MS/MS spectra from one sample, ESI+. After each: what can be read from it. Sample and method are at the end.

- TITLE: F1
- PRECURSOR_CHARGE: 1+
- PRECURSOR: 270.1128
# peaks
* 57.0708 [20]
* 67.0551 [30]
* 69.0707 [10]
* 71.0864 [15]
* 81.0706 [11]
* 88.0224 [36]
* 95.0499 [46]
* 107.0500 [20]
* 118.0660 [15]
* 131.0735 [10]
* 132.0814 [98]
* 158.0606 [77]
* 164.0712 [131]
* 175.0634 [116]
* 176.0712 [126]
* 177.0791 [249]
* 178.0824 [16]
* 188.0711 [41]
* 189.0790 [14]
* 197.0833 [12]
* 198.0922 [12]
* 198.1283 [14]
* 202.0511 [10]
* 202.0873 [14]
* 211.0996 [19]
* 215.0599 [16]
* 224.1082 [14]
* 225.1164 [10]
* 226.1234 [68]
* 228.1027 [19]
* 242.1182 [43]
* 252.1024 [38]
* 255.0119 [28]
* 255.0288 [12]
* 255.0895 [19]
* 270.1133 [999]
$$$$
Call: The ion is C16H16NO3+. Retention 4.2 min.
Peaks:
  57.0708 = C4H9+
  67.0551 = C5H7+
  81.0706 = C6H9+
  95.0499 = C6H7O+
  107.0500 = C7H7O+
  118.0660 = C8H8N+
  132.0814 = C9H10N+
  158.0606 = C10H8NO+
  164.0712 = C9H10NO2+
  175.0634 = C10H9NO2+•
  176.0712 = C10H10NO2+ (loss of C6H6O)
  177.0791 = C10H11NO2+•
  188.0711 = C11H10NO2+ (loss of C5H6O)
  198.0922 = C13H12NO+ (loss of C3H4O2)
  198.1283 = C14H16N+ (loss of C2O3)
  202.0873 = C12H12NO2+ (loss of C4H4O)
  224.1082 = C15H14NO+ (loss of CH2O2)
  226.1234 = C15H16NO+ (loss of CO2)
  228.1027 = C14H14NO2+ (loss of C2H2O)
  242.1182 = C15H16NO2+ (loss of CO)
  270.1133 = precursor

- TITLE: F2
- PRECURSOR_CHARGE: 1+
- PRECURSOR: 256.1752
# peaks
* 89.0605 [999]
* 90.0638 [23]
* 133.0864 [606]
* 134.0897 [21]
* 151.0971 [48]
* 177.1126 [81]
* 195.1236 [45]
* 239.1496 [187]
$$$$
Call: Best structure, with high confidence: pentaethylene glycol, OCCOCCOCCOCCOCCO (C10H22O6, [M+NH4]+). Class: Organooxygen compounds. Retention 5.0 min.
Peaks:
  89.0605 = C4H9O2+ (*CCOCCO)
  133.0864 = C6H13O3+ (*CCOCCOCCO)
  151.0971 = C6H15O4+ (*OCCOCCOCCO)
  177.1126 = C8H17O4+ (*CCOCCOCCOCCO)
  195.1236 = C8H19O5+ (*OCCOCCOCCOCCO)
  239.1496 = C10H23O6+ (loss of NH3)
Candidates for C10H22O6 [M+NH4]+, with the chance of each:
  pentaethylene glycol, OCCOCCOCCOCCOCCO (91%)
  not listed (9%)

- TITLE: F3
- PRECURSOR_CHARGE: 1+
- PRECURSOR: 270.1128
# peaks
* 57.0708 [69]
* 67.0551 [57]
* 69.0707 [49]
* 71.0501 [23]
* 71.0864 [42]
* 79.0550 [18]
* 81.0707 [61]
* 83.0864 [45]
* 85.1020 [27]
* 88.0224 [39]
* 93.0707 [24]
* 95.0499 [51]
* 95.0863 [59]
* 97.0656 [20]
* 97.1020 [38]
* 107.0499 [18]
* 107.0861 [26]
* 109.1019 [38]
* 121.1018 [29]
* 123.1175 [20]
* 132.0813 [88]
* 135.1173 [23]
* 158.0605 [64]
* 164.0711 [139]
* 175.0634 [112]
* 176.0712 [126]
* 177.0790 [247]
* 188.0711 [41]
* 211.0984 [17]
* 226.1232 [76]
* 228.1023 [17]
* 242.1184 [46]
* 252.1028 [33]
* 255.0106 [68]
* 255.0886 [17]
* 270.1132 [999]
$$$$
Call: The ion is C16H16NO3+. Retention 4.2 min.
Peaks:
  57.0708 = C4H9+
  67.0551 = C5H7+
  69.0707 = C5H9+
  71.0501 = C4H7O+
  79.0550 = C6H7+
  81.0707 = C6H9+
  83.0864 = C6H11+
  93.0707 = C7H9+
  95.0499 = C6H7O+
  95.0863 = C7H11+
  97.0656 = C6H9O+
  107.0499 = C7H7O+
  107.0861 = C8H11+
  132.0813 = C9H10N+
  158.0605 = C10H8NO+
  164.0711 = C9H10NO2+
  175.0634 = C10H9NO2+•
  176.0712 = C10H10NO2+ (loss of C6H6O)
  177.0790 = C10H11NO2+•
  188.0711 = C11H10NO2+ (loss of C5H6O)
  226.1232 = C15H16NO+ (loss of CO2)
  242.1184 = C15H16NO2+ (loss of CO)
  252.1028 = C16H14NO2+ (loss of H2O)
  270.1132 = precursor

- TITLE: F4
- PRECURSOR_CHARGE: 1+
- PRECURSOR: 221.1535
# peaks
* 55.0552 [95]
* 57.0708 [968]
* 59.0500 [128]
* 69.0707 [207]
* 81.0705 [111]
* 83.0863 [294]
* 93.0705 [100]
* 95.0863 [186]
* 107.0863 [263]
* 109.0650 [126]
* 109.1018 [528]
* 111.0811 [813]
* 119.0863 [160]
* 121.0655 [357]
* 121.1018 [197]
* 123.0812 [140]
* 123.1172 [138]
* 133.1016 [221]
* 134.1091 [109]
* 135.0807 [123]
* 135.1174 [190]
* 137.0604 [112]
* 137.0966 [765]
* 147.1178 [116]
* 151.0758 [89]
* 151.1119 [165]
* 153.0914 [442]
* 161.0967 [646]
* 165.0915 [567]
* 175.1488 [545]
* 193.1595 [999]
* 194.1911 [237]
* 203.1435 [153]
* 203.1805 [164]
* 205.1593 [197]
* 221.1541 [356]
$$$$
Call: The ion is C14H21O2+. Retention 4.3 min.
Peaks:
  55.0552 = C4H7+
  57.0708 = C4H9+
  59.0500 = C3H7O+
  69.0707 = C5H9+
  81.0705 = C6H9+
  83.0863 = C6H11+
  93.0705 = C7H9+
  95.0863 = C7H11+
  107.0863 = C8H11+
  109.0650 = C7H9O+
  109.1018 = C8H13+
  111.0811 = C7H11O+
  119.0863 = C9H11+
  121.0655 = C8H9O+
  121.1018 = C9H13+
  123.0812 = C8H11O+ (loss of C6H10O)
  123.1172 = C9H15+ (loss of C5H6O2)
  133.1016 = C10H13+ (loss of C4H8O2)
  134.1091 = C10H14+•
  135.0807 = C9H11O+ (loss of C5H10O)
  135.1174 = C10H15+ (loss of C4H6O2)
  137.0604 = C8H9O2+ (loss of C6H12)
  137.0966 = C9H13O+ (loss of C5H8O)
  147.1178 = C11H15+ (loss of C3H6O2)
  151.0758 = C9H11O2+ (loss of C5H10)
  151.1119 = C10H15O+ (loss of C4H6O)
  153.0914 = C9H13O2+ (loss of C5H8)
  161.0967 = C11H13O+ (loss of C3H8O)
  165.0915 = C10H13O2+ (loss of C4H8)
  175.1488 = C13H19+ (loss of CH2O2)
  193.1595 = C13H21O+ (loss of CO)
  203.1435 = C14H19O+ (loss of H2O)
  221.1541 = precursor

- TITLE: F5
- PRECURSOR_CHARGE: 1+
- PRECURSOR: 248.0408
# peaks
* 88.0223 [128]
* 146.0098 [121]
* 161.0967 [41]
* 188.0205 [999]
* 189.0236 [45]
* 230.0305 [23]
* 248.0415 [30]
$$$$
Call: C8H10NO8+ fits the precursor and fragments; [M+H]+ of C8H9NO8. Structure not assigned. Retention 4.4 min.
Peaks:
  146.0098 = C4H4NO5+
  188.0205 = C6H6NO6+ (loss of C2H4O2)
  248.0415 = precursor

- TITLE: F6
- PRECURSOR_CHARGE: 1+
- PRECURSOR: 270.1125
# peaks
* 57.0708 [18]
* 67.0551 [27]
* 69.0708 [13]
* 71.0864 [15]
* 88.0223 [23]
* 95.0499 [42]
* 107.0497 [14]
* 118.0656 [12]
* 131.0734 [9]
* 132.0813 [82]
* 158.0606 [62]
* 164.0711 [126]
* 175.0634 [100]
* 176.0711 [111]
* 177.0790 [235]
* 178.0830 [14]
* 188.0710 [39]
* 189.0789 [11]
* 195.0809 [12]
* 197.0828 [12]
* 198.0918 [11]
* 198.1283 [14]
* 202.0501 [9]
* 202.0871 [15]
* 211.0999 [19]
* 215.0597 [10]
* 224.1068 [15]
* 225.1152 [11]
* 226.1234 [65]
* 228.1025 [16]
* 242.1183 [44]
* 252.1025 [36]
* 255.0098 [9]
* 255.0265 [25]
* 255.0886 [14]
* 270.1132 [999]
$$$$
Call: The ion is C16H16NO3+. Retention 4.2 min.
Peaks:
  57.0708 = C4H9+
  67.0551 = C5H7+
  69.0708 = C5H9+
  95.0499 = C6H7O+
  107.0497 = C7H7O+
  118.0656 = C8H8N+
  132.0813 = C9H10N+
  158.0606 = C10H8NO+
  164.0711 = C9H10NO2+
  175.0634 = C10H9NO2+•
  176.0711 = C10H10NO2+ (loss of C6H6O)
  177.0790 = C10H11NO2+•
  188.0710 = C11H10NO2+ (loss of C5H6O)
  195.0809 = C14H11O+ (loss of C2H5NO2)
  198.0918 = C13H12NO+ (loss of C3H4O2)
  198.1283 = C14H16N+ (loss of C2O3)
  202.0871 = C12H12NO2+ (loss of C4H4O)
  226.1234 = C15H16NO+ (loss of CO2)
  228.1025 = C14H14NO2+ (loss of C2H2O)
  242.1183 = C15H16NO2+ (loss of CO)
  252.1025 = C16H14NO2+ (loss of H2O)
  270.1132 = precursor

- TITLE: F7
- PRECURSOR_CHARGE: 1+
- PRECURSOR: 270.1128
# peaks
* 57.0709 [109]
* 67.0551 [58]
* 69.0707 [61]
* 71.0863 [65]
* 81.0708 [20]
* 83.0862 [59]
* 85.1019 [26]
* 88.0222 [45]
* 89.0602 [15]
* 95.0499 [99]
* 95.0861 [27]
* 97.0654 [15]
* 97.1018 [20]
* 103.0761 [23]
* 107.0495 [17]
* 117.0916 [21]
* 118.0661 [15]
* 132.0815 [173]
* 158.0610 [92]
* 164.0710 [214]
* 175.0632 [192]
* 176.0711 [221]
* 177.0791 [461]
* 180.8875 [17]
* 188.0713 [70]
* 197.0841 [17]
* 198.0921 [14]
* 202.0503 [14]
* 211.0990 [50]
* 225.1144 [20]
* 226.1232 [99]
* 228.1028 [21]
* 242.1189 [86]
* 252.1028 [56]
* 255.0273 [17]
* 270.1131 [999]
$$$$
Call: The ion is C16H16NO3+. Retention 4.1 min.
Peaks:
  57.0709 = C4H9+
  67.0551 = C5H7+
  69.0707 = C5H9+
  81.0708 = C6H9+
  83.0862 = C6H11+
  95.0499 = C6H7O+
  95.0861 = C7H11+
  132.0815 = C9H10N+
  158.0610 = C10H8NO+
  164.0710 = C9H10NO2+
  175.0632 = C10H9NO2+•
  176.0711 = C10H10NO2+ (loss of C6H6O)
  177.0791 = C10H11NO2+•
  188.0713 = C11H10NO2+ (loss of C5H6O)
  226.1232 = C15H16NO+ (loss of CO2)
  228.1028 = C14H14NO2+ (loss of C2H2O)
  242.1189 = C15H16NO2+ (loss of CO)
  252.1028 = C16H14NO2+ (loss of H2O)
  270.1131 = precursor

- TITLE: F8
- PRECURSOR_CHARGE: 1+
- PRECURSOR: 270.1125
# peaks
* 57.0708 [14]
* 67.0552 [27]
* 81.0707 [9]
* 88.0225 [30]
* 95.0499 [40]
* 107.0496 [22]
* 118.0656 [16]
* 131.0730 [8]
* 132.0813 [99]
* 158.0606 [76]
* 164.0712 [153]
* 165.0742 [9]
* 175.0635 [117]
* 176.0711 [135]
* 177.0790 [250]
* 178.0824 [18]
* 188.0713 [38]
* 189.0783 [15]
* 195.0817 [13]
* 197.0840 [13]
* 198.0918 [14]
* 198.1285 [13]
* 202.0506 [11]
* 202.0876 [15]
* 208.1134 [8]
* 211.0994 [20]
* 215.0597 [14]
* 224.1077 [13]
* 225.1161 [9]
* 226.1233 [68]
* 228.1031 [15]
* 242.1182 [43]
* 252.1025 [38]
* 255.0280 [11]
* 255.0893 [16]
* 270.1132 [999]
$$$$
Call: The ion is C16H16NO3+. Retention 4.1 min.
Peaks:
  57.0708 = C4H9+
  67.0552 = C5H7+
  95.0499 = C6H7O+
  107.0496 = C7H7O+
  118.0656 = C8H8N+
  132.0813 = C9H10N+
  158.0606 = C10H8NO+
  164.0712 = C9H10NO2+
  175.0635 = C10H9NO2+•
  176.0711 = C10H10NO2+ (loss of C6H6O)
  177.0790 = C10H11NO2+•
  188.0713 = C11H10NO2+ (loss of C5H6O)
  195.0817 = C14H11O+ (loss of C2H5NO2)
  198.0918 = C13H12NO+ (loss of C3H4O2)
  198.1285 = C14H16N+ (loss of C2O3)
  202.0506 = C11H8NO3+ (loss of C5H8)
  202.0876 = C12H12NO2+ (loss of C4H4O)
  224.1077 = C15H14NO+ (loss of CH2O2)
  226.1233 = C15H16NO+ (loss of CO2)
  228.1031 = C14H14NO2+ (loss of C2H2O)
  242.1182 = C15H16NO2+ (loss of CO)
  252.1025 = C16H14NO2+ (loss of H2O)
  270.1132 = precursor

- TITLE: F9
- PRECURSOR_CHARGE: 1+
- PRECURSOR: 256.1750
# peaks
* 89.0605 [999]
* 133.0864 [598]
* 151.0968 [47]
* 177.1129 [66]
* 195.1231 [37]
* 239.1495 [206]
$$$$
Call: Best structure, with high confidence: pentaethylene glycol, OCCOCCOCCOCCOCCO (C10H22O6, [M+NH4]+). Class: Organooxygen compounds. Retention 5.0 min.
Peaks:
  89.0605 = C4H9O2+ (*CCOCCO)
  133.0864 = C6H13O3+ (*CCOCCOCCO)
  151.0968 = C6H15O4+ (*OCCOCCOCCO)
  177.1129 = C8H17O4+ (*CCOCCOCCOCCO)
  239.1495 = C10H23O6+ (loss of NH3)
Candidates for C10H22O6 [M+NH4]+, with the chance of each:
  pentaethylene glycol, OCCOCCOCCOCCOCCO (91%)
  not listed (9%)

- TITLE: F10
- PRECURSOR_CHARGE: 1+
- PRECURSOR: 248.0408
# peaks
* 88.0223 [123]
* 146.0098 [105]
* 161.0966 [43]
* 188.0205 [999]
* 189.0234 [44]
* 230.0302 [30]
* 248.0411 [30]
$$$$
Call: Formula C8H9NO8 ([M+H]+), rings plus double bonds: 5. No structure assigned. Retention 4.4 min.
Peaks:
  146.0098 = C4H4NO5+
  188.0205 = C6H6NO6+ (loss of C2H4O2)
  248.0411 = precursor

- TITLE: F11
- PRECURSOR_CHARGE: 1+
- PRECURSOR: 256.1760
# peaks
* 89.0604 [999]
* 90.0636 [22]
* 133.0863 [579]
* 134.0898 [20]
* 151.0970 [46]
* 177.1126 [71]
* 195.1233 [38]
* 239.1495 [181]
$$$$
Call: Best structure, with high confidence: pentaethylene glycol, OCCOCCOCCOCCOCCO (C10H22O6, [M+NH4]+). Class: Organooxygen compounds. Retention 5.0 min.
Peaks:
  89.0604 = C4H9O2+ (*CCOCCO)
  133.0863 = C6H13O3+ (*CCOCCOCCO)
  151.0970 = C6H15O4+ (*OCCOCCOCCO)
  177.1126 = C8H17O4+ (*CCOCCOCCOCCO)
  239.1495 = C10H23O6+ (loss of NH3)
Candidates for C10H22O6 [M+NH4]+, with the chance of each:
  pentaethylene glycol, OCCOCCOCCOCCOCCO (91%)
  not listed (9%)

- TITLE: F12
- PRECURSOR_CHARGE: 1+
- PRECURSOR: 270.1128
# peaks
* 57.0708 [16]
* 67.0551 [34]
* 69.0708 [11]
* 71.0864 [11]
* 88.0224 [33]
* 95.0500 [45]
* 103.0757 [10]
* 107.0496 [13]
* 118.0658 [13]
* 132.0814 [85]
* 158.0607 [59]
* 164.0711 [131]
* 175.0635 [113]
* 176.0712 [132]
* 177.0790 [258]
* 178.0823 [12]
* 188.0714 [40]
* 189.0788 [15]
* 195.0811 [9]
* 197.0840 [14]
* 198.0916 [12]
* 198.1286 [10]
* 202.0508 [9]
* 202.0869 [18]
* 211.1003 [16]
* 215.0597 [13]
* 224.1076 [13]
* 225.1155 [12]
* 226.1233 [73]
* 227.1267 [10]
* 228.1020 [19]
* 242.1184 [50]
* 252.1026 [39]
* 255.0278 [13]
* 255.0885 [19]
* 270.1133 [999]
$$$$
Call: The ion is C16H16NO3+. Retention 4.1 min.
Peaks:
  57.0708 = C4H9+
  67.0551 = C5H7+
  69.0708 = C5H9+
  95.0500 = C6H7O+
  107.0496 = C7H7O+
  118.0658 = C8H8N+
  132.0814 = C9H10N+
  158.0607 = C10H8NO+
  164.0711 = C9H10NO2+
  175.0635 = C10H9NO2+•
  176.0712 = C10H10NO2+ (loss of C6H6O)
  177.0790 = C10H11NO2+•
  188.0714 = C11H10NO2+ (loss of C5H6O)
  202.0869 = C12H12NO2+ (loss of C4H4O)
  224.1076 = C15H14NO+ (loss of CH2O2)
  226.1233 = C15H16NO+ (loss of CO2)
  242.1184 = C15H16NO2+ (loss of CO)
  252.1026 = C16H14NO2+ (loss of H2O)
  270.1133 = precursor

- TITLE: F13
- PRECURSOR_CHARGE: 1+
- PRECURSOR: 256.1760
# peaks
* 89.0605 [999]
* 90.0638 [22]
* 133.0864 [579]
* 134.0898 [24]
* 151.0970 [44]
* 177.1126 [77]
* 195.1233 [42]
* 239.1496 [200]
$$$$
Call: Best structure, with high confidence: pentaethylene glycol, OCCOCCOCCOCCOCCO (C10H22O6, [M+NH4]+). Class: Organooxygen compounds. Retention 5.0 min.
Peaks:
  89.0605 = C4H9O2+ (*CCOCCO)
  133.0864 = C6H13O3+ (*CCOCCOCCO)
  151.0970 = C6H15O4+ (*OCCOCCOCCO)
  177.1126 = C8H17O4+ (*CCOCCOCCOCCO)
  195.1233 = C8H19O5+ (*OCCOCCOCCOCCO)
  239.1496 = C10H23O6+ (loss of NH3)
Candidates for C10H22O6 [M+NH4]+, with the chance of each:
  pentaethylene glycol, OCCOCCOCCOCCOCCO (91%)
  not listed (9%)

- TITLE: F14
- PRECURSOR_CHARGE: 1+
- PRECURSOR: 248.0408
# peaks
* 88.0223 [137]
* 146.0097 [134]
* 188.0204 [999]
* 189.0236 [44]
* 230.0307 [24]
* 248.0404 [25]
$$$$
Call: Level 4: C8H9NO8 | [M+H]+. Retention 4.4 min.
Peaks:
  146.0097 = C4H4NO5+
  188.0204 = C6H6NO6+ (loss of C2H4O2)
  248.0404 = precursor

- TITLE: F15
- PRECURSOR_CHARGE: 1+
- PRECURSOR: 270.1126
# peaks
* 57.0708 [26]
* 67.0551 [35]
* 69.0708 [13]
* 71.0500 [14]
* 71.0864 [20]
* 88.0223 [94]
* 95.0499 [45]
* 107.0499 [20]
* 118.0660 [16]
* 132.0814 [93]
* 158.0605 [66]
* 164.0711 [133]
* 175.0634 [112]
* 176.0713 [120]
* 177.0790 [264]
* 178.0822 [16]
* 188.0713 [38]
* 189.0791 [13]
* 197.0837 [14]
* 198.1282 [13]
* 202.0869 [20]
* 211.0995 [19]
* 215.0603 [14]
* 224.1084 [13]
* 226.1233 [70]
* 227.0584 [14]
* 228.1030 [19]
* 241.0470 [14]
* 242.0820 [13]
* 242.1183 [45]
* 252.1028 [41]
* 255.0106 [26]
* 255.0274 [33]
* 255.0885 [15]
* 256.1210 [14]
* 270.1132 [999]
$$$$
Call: The ion is C16H16NO3+. Retention 4.4 min.
Peaks:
  57.0708 = C4H9+
  67.0551 = C5H7+
  69.0708 = C5H9+
  71.0500 = C4H7O+
  95.0499 = C6H7O+
  107.0499 = C7H7O+
  118.0660 = C8H8N+
  132.0814 = C9H10N+
  158.0605 = C10H8NO+
  164.0711 = C9H10NO2+
  175.0634 = C10H9NO2+•
  176.0713 = C10H10NO2+ (loss of C6H6O)
  177.0790 = C10H11NO2+•
  188.0713 = C11H10NO2+ (loss of C5H6O)
  198.1282 = C14H16N+ (loss of C2O3)
  202.0869 = C12H12NO2+ (loss of C4H4O)
  224.1084 = C15H14NO+ (loss of CH2O2)
  226.1233 = C15H16NO+ (loss of CO2)
  228.1030 = C14H14NO2+ (loss of C2H2O)
  242.0820 = C14H12NO3+ (loss of C2H4)
  242.1183 = C15H16NO2+ (loss of CO)
  252.1028 = C16H14NO2+ (loss of H2O)
  270.1132 = precursor

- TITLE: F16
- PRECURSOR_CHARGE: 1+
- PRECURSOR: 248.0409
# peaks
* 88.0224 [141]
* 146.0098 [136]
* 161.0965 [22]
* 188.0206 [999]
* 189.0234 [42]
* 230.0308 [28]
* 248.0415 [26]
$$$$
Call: Formula C8H9NO8 ([M+H]+), rings plus double bonds: 5. No structure assigned. Retention 4.4 min.
Peaks:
  146.0098 = C4H4NO5+
  188.0206 = C6H6NO6+ (loss of C2H4O2)
  248.0415 = precursor

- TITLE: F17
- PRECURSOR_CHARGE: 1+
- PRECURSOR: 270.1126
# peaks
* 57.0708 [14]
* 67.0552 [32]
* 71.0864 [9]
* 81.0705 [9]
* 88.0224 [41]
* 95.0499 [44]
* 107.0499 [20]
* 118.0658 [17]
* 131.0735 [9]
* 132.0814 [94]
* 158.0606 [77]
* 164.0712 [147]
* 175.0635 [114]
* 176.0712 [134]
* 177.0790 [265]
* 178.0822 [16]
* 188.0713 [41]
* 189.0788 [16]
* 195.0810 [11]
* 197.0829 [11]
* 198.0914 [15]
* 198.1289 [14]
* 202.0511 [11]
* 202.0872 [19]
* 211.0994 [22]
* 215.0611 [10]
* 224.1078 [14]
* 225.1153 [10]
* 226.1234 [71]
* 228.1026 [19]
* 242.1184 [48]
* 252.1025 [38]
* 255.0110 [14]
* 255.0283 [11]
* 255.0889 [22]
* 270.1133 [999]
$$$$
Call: The ion is C16H16NO3+. Retention 4.2 min.
Peaks:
  57.0708 = C4H9+
  67.0552 = C5H7+
  95.0499 = C6H7O+
  107.0499 = C7H7O+
  118.0658 = C8H8N+
  132.0814 = C9H10N+
  158.0606 = C10H8NO+
  164.0712 = C9H10NO2+
  175.0635 = C10H9NO2+•
  176.0712 = C10H10NO2+ (loss of C6H6O)
  177.0790 = C10H11NO2+•
  188.0713 = C11H10NO2+ (loss of C5H6O)
  195.0810 = C14H11O+ (loss of C2H5NO2)
  198.1289 = C14H16N+ (loss of C2O3)
  202.0511 = C11H8NO3+ (loss of C5H8)
  202.0872 = C12H12NO2+ (loss of C4H4O)
  224.1078 = C15H14NO+ (loss of CH2O2)
  226.1234 = C15H16NO+ (loss of CO2)
  228.1026 = C14H14NO2+ (loss of C2H2O)
  242.1184 = C15H16NO2+ (loss of CO)
  252.1025 = C16H14NO2+ (loss of H2O)
  270.1133 = precursor

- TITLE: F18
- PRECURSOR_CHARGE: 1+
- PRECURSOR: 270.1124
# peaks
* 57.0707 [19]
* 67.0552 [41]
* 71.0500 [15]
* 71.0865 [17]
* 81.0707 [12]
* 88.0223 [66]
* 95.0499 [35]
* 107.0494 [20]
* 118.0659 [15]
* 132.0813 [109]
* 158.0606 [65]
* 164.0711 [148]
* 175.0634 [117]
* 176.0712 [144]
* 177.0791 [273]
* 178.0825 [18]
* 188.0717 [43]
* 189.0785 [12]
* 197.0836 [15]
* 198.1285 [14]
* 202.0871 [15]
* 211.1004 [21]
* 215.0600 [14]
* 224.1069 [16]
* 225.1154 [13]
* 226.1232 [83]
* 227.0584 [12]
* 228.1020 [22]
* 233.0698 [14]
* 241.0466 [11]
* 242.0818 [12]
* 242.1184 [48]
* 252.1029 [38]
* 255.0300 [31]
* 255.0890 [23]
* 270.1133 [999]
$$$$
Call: The ion is C16H16NO3+. Retention 4.4 min.
Peaks:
  57.0707 = C4H9+
  67.0552 = C5H7+
  71.0500 = C4H7O+
  81.0707 = C6H9+
  95.0499 = C6H7O+
  107.0494 = C7H7O+
  118.0659 = C8H8N+
  132.0813 = C9H10N+
  158.0606 = C10H8NO+
  164.0711 = C9H10NO2+
  175.0634 = C10H9NO2+•
  176.0712 = C10H10NO2+ (loss of C6H6O)
  177.0791 = C10H11NO2+•
  188.0717 = C11H10NO2+ (loss of C5H6O)
  198.1285 = C14H16N+ (loss of C2O3)
  202.0871 = C12H12NO2+ (loss of C4H4O)
  226.1232 = C15H16NO+ (loss of CO2)
  242.0818 = C14H12NO3+ (loss of C2H4)
  242.1184 = C15H16NO2+ (loss of CO)
  252.1029 = C16H14NO2+ (loss of H2O)
  270.1133 = precursor

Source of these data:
Source given for the study: environmental samples
Run details: method: hydroxyl derivatization
Project: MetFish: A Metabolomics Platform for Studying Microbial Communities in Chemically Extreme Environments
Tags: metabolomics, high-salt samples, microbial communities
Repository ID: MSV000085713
